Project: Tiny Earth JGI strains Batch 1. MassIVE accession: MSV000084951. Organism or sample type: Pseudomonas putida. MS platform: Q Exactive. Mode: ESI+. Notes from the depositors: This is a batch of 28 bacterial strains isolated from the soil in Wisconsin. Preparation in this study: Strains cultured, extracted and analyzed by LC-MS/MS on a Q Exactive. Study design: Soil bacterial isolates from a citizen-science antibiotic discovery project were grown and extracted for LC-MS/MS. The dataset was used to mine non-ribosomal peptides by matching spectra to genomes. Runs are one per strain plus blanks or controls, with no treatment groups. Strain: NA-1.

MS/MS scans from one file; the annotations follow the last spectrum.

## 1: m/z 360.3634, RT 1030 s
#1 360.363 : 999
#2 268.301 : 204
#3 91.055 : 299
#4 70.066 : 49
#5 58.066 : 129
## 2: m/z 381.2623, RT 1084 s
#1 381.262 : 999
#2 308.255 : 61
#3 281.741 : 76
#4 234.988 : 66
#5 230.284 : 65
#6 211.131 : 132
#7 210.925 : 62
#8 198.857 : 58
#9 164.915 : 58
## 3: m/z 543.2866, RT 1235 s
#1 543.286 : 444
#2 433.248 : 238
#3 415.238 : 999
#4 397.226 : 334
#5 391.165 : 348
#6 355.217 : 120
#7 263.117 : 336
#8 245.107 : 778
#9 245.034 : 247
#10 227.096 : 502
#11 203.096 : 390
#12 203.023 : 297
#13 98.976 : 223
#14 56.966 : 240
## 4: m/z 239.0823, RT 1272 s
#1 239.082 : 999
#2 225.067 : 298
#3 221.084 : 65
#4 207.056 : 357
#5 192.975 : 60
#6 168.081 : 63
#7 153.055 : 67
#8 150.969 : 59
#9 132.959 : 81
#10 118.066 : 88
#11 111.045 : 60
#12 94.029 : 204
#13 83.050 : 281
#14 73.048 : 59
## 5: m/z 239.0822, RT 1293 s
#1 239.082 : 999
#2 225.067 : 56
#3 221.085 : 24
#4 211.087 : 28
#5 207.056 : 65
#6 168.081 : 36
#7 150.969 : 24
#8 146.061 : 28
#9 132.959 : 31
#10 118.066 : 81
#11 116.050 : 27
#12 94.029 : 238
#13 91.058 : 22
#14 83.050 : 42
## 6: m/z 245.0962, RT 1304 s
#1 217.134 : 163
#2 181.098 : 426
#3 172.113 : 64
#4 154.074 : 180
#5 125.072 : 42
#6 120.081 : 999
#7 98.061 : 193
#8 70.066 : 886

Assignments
1 (360.3634): [M]+ of C25H46N: Cetalkonium, CCCCCCCCCCCCCCCC[N+](C)(C)Cc1ccccc1, or an isomer much like it. Confidence 0.96.
Candidates for C25H46N [M]+, with the chance of each: Cetalkonium, CCCCCCCCCCCCCCCC[N+](C)(C)Cc1ccccc1 (0.96) | something else (0.04)
2 (381.2623): Not annotated.
3 (543.2866): No confident match or formula.
4 (239.0823): Ion formula C14H11N2O2+; adduct and structure open.
5 (239.0822): Ion formula C14H11N2O2+; adduct and structure open.
6 (245.0962): Ion C10H17N2O3S+, likely [M+H]+ of C10H16N2O3S; structure open.
Candidates for C10H16N2O3S [M+H]+, with the chance of each: Cyclo(L-Pro-OMet), C[S+]([O-])CCC1NC(=O)C2CCCN2C1=O (0.33) | something else (0.67)
